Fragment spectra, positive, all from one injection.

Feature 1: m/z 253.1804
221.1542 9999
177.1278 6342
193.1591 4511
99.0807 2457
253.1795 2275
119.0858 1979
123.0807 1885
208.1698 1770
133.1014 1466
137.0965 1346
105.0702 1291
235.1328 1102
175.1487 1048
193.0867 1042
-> Ion C15H25O3+, likely [M+H]+ of C15H24O3; structure open. Estimated probability 0.90. RT 7.0 min.
Assigned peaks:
m/z 253.1795 C15H25O3+ (precursor)
m/z 221.1542 C14H21O2+ (loss of CH4O)
m/z 193.1591 C13H21O+ (loss of C2H4O2)
m/z 177.1278 C12H17O+ (loss of C3H8O2)
m/z 175.1487 C13H19+ (loss of C2H6O3)
m/z 137.0965 C9H13O+
m/z 133.1014 C10H13+
m/z 123.0807 C8H11O+
m/z 119.0858 C9H11+
m/z 105.0702 C8H9+
m/z 99.0807 C6H11O+

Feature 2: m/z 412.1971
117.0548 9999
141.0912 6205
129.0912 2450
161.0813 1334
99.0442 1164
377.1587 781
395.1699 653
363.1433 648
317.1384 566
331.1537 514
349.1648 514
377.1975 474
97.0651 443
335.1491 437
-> Ion C20H30NO8+, likely [M+NH4]+ of C20H26O8; structure open. Estimated probability 0.98. RT 7.1 min.
Assigned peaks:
m/z 395.1699 C20H27O8+ (loss of NH3)
m/z 363.1433 C19H23O7+ (loss of CH7NO)
m/z 349.1648 C19H25O6+ (loss of CH5NO2)
m/z 335.1491 C18H23O6+ (loss of C2H7NO2)
m/z 331.1537 C19H23O5+ (loss of CH7NO3)
m/z 317.1384 C18H21O5+ (loss of C2H9NO3)
m/z 161.0813 C7H13O4+
m/z 141.0912 C8H13O2+
m/z 129.0912 C7H13O2+
m/z 117.0548 C5H9O3+
m/z 99.0442 C5H7O2+
m/z 97.0651 C6H9O+

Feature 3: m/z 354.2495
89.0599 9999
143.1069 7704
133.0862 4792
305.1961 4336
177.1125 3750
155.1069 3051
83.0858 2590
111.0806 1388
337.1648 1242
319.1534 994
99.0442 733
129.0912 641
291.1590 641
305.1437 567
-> Ion C16H36NO7+, likely [M+NH4]+ of C16H32O7; structure open. Estimated probability 1.00. RT 7.0 min.
Assigned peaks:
m/z 305.1961 C15H29O6+ (loss of CH7NO)
m/z 177.1125 C8H17O4+
m/z 155.1069 C9H15O2+
m/z 143.1069 C8H15O2+
m/z 133.0862 C6H13O3+
m/z 129.0912 C7H13O2+
m/z 111.0806 C7H11O+
m/z 99.0442 C5H7O2+
m/z 89.0599 C4H9O2+
m/z 83.0858 C6H11+

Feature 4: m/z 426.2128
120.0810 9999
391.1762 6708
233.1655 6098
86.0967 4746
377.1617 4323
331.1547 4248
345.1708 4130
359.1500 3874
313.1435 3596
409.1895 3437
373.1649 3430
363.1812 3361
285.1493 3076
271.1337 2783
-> Ion formula C21H32NO8+; adduct and structure open. Estimated probability 1.00. RT 7.1 min.
Assigned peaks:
m/z 391.1762 C21H27O7+ (loss of H2O + NH3)
m/z 373.1649 C21H25O6+ (loss of 2 H2O + NH3)
m/z 363.1812 C20H27O6+ (loss of CH5NO2)
m/z 359.1500 C20H23O6+ (loss of CH9NO2)
m/z 345.1708 C20H25O5+ (loss of CH7NO3)
m/z 331.1547 C19H23O5+ (loss of C2H9NO3)
m/z 313.1435 C19H21O4+
m/z 285.1493 C18H21O3+

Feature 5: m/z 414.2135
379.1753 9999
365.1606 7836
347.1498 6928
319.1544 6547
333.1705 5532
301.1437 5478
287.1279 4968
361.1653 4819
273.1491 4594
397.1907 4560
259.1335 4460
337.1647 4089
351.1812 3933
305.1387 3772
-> Ion C20H32NO8+, likely [M+NH4]+ of C20H28O8; structure open. Estimated probability 0.97. RT 7.0 min.
Assigned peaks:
m/z 379.1753 C20H27O7+ (loss of H2O + NH3)
m/z 365.1606 C19H25O7+ (loss of CH7NO)
m/z 361.1653 C20H25O6+ (loss of 2 H2O + NH3)
m/z 351.1812 C19H27O6+ (loss of CH5NO2)
m/z 347.1498 C19H23O6+ (loss of CH9NO2)
m/z 337.1647 C18H25O6+ (loss of C2H7NO2)
m/z 333.1705 C19H25O5+ (loss of CH7NO3)
m/z 319.1544 C18H23O5+ (loss of C2H9NO3)
m/z 305.1387 C17H21O5+
m/z 301.1437 C18H21O4+
m/z 287.1279 C17H19O4+
m/z 273.1491 C17H21O3+

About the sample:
Source given for the study: environmental samples
Acquired on: Q Exactive
Material: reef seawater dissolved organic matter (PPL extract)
Extract: solid-phase extraction (PPL)
Setting: coral reef, Moorea
Title: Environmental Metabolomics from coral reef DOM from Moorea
